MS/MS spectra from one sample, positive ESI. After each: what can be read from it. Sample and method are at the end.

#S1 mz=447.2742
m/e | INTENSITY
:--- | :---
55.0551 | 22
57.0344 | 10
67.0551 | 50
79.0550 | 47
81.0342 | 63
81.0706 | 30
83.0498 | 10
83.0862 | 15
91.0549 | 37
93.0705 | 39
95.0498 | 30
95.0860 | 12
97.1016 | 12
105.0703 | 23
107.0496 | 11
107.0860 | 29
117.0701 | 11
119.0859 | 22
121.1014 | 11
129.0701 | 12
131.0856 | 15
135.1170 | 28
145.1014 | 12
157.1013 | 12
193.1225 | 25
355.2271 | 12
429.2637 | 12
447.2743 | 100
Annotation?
The ion is C26H39O6+. Estimated probability 0.99. Collision energy 27.5.
Peak formulas, by exact mass: 55.0551 C4H7+ | 57.0344 C3H5O+ | 67.0551 C5H7+ | 79.0550 C6H7+ | 81.0342 C5H5O+ | 81.0706 C6H9+ | 83.0498 C5H7O+ | 83.0862 C6H11+ | 91.0549 C7H7+ | 93.0705 C7H9+ | 95.0498 C6H7O+ | 95.0860 C7H11+ | 97.1016 C7H13+ | 105.0703 C8H9+ | 107.0496 C7H7O+ | 107.0860 C8H11+ | 117.0701 C9H9+ | 119.0859 C9H11+ | 121.1014 C9H13+ | 129.0701 C10H9+ | 131.0856 C10H11+ | 135.1170 C10H15+ | 145.1014 C11H13+ | 157.1013 C12H13+ | 193.1225 C12H17O2+ | 355.2271 C23H31O3+ (loss of C3H8O3) | 429.2637 C26H37O5+ (loss of H2O) | 447.2743 precursor

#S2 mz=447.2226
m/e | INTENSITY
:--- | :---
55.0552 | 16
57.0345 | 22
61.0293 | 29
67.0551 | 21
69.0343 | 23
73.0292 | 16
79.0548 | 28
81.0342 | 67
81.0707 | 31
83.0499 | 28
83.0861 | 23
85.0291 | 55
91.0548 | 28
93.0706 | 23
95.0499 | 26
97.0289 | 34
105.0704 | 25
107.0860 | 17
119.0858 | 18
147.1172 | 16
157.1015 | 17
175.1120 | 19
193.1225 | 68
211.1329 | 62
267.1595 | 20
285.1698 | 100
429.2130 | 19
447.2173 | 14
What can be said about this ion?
The ion is C21H35O10+. Estimated probability 0.99. Collision energy 27.5.
Peak formulas, by exact mass: 55.0552 C4H7+ | 57.0345 C3H5O+ | 61.0293 C2H5O2+ | 67.0551 C5H7+ | 69.0343 C4H5O+ | 73.0292 C3H5O2+ | 79.0548 C6H7+ | 81.0342 C5H5O+ | 81.0707 C6H9+ | 83.0499 C5H7O+ | 83.0861 C6H11+ | 85.0291 C4H5O2+ | 91.0548 C7H7+ | 93.0706 C7H9+ | 95.0499 C6H7O+ | 97.0289 C5H5O2+ | 105.0704 C8H9+ | 107.0860 C8H11+ | 119.0858 C9H11+ | 147.1172 C11H15+ | 157.1015 C12H13+ | 175.1120 C12H15O+ | 193.1225 C12H17O2+ | 211.1329 C12H19O3+ | 267.1595 C15H23O4+ | 285.1698 C15H25O5+ | 429.2130 C21H33O9+ (loss of H2O)

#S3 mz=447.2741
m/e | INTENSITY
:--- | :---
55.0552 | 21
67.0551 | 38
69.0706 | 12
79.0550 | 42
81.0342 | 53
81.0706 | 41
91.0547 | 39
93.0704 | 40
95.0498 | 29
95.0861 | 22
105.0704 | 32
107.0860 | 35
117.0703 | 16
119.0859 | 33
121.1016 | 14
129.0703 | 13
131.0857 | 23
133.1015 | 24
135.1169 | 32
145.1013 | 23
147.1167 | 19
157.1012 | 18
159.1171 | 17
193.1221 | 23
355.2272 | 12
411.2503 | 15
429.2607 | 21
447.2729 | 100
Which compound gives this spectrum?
The ion is C26H39O6+. Estimated probability 0.99. Collision energy 27.5.
Peak formulas, by exact mass: 55.0552 C4H7+ | 67.0551 C5H7+ | 69.0706 C5H9+ | 79.0550 C6H7+ | 81.0342 C5H5O+ | 81.0706 C6H9+ | 91.0547 C7H7+ | 93.0704 C7H9+ | 95.0498 C6H7O+ | 95.0861 C7H11+ | 105.0704 C8H9+ | 107.0860 C8H11+ | 117.0703 C9H9+ | 119.0859 C9H11+ | 121.1016 C9H13+ | 129.0703 C10H9+ | 131.0857 C10H11+ | 133.1015 C10H13+ | 135.1169 C10H15+ | 145.1013 C11H13+ | 147.1167 C11H15+ | 157.1012 C12H13+ | 159.1171 C12H15+ | 193.1221 C12H17O2+ | 355.2272 C23H31O3+ (loss of C3H8O3) | 447.2729 precursor

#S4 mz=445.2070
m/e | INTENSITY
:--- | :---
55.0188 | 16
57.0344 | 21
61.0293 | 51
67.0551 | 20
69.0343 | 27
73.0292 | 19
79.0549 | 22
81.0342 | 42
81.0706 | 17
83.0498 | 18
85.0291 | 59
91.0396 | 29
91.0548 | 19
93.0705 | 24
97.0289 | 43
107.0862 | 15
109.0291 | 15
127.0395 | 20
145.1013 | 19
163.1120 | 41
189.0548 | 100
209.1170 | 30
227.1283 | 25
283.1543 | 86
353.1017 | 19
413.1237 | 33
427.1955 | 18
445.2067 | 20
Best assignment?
The ion is C21H33O10+. Estimated probability 0.95. Collision energy 27.5.
Peak formulas, by exact mass: 55.0188 C3H3O+ | 57.0344 C3H5O+ | 61.0293 C2H5O2+ | 67.0551 C5H7+ | 69.0343 C4H5O+ | 73.0292 C3H5O2+ | 79.0549 C6H7+ | 81.0342 C5H5O+ | 81.0706 C6H9+ | 83.0498 C5H7O+ | 85.0291 C4H5O2+ | 91.0396 C3H7O3+ | 91.0548 C7H7+ | 93.0705 C7H9+ | 97.0289 C5H5O2+ | 107.0862 C8H11+ | 109.0291 C6H5O2+ | 127.0395 C6H7O3+ | 145.1013 C11H13+ | 163.1120 C11H15O+ | 189.0548 C11H9O3+ | 209.1170 C12H17O3+ | 227.1283 C12H19O4+ | 283.1543 C15H23O5+ | 445.2067 precursor

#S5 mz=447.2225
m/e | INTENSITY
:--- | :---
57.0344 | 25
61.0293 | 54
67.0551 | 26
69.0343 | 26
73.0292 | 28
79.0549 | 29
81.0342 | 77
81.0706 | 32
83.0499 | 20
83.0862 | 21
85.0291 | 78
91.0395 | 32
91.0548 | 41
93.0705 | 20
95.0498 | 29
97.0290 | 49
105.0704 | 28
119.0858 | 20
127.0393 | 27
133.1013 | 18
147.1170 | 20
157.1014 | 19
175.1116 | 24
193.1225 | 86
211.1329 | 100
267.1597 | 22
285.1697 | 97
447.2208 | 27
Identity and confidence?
The ion is C21H35O10+. Estimated probability 0.99. Collision energy 27.5.
Peak formulas, by exact mass: 57.0344 C3H5O+ | 61.0293 C2H5O2+ | 67.0551 C5H7+ | 69.0343 C4H5O+ | 73.0292 C3H5O2+ | 79.0549 C6H7+ | 81.0342 C5H5O+ | 81.0706 C6H9+ | 83.0499 C5H7O+ | 83.0862 C6H11+ | 85.0291 C4H5O2+ | 91.0395 C3H7O3+ | 91.0548 C7H7+ | 93.0705 C7H9+ | 95.0498 C6H7O+ | 97.0290 C5H5O2+ | 105.0704 C8H9+ | 119.0858 C9H11+ | 127.0393 C6H7O3+ | 133.1013 C10H13+ | 147.1170 C11H15+ | 157.1014 C12H13+ | 175.1116 C12H15O+ | 193.1225 C12H17O2+ | 211.1329 C12H19O3+ | 267.1597 C15H23O4+ | 285.1697 C15H25O5+ | 447.2208 precursor

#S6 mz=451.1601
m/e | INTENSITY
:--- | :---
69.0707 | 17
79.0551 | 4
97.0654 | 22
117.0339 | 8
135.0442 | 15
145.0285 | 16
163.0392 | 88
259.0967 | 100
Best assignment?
C22H27O10+; most likely C22H26O10 as [M+H]+. No structure assigned. Likely class: Organooxygen compounds. Estimated probability 0.71. Collision energy 27.5.
Peak formulas, by exact mass: 69.0707 C5H9+ | 79.0551 C6H7+ | 97.0654 C6H9O+ | 117.0339 C8H5O+ | 135.0442 C8H7O2+ | 145.0285 C9H5O2+ | 163.0392 C9H7O3+ | 259.0967 C15H15O4+

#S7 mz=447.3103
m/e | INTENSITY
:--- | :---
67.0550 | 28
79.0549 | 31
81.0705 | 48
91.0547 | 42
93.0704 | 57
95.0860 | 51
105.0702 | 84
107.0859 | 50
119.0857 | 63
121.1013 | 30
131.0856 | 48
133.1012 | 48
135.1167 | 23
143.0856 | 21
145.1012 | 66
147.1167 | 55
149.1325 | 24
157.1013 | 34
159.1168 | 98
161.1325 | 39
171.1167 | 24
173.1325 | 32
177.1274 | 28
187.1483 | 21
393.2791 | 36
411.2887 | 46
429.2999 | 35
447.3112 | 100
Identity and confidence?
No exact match. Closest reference: cholic acid, CC(CCC(=O)O)C1CCC2C3C(O)CC4CC(O)CCC4(C)C3CC(O)C12C ([M+H-H2O]+ 391.2843), shifted by +56.0262 (+C3H4O). That gives C27H43O5+. The formula is firmer than the structure. Collision energy 27.5.
Peak formulas, by exact mass: 67.0550 C5H7+ | 79.0549 C6H7+ | 81.0705 C6H9+ | 91.0547 C7H7+ | 93.0704 C7H9+ | 95.0860 C7H11+ | 105.0702 C8H9+ | 107.0859 C8H11+ | 119.0857 C9H11+ | 121.1013 C9H13+ | 131.0856 C10H11+ | 133.1012 C10H13+ | 135.1167 C10H15+ | 143.0856 C11H11+ | 145.1012 C11H13+ | 147.1167 C11H15+ | 149.1325 C11H17+ | 157.1013 C12H13+ | 159.1168 C12H15+ | 161.1325 C12H17+ | 171.1167 C13H15+ | 173.1325 C13H17+ | 177.1274 C12H17O+ | 187.1483 C14H19+ | 393.2791 C27H37O2+ (loss of 3 H2O) | 429.2999 C27H41O4+ (loss of H2O) | 447.3112 precursor

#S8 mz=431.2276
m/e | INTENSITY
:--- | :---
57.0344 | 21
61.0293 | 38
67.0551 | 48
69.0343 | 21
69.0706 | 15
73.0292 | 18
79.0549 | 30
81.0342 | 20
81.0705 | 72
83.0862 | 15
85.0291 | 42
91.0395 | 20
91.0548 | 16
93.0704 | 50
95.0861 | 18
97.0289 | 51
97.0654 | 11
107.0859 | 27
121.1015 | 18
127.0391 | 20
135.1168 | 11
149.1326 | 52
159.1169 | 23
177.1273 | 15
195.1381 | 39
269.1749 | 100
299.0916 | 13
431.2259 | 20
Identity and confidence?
The ion is C21H35O9+. Estimated probability 0.95. Collision energy 27.5.
Peak formulas, by exact mass: 57.0344 C3H5O+ | 61.0293 C2H5O2+ | 67.0551 C5H7+ | 69.0343 C4H5O+ | 69.0706 C5H9+ | 73.0292 C3H5O2+ | 79.0549 C6H7+ | 81.0342 C5H5O+ | 81.0705 C6H9+ | 83.0862 C6H11+ | 85.0291 C4H5O2+ | 91.0395 C3H7O3+ | 91.0548 C7H7+ | 93.0704 C7H9+ | 95.0861 C7H11+ | 97.0289 C5H5O2+ | 97.0654 C6H9O+ | 107.0859 C8H11+ | 121.1015 C9H13+ | 127.0391 C6H7O3+ | 135.1168 C10H15+ | 149.1326 C11H17+ | 159.1169 C12H15+ | 177.1273 C12H17O+ | 195.1381 C12H19O2+ | 269.1749 C15H25O4+ | 431.2259 precursor

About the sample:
Species named by the depositors: Gardenia jasminoides
MS platform: Q Exactive
Dataset: Reference metabolome of Gardenia jasminoides, several tissues, redundant spectra removed
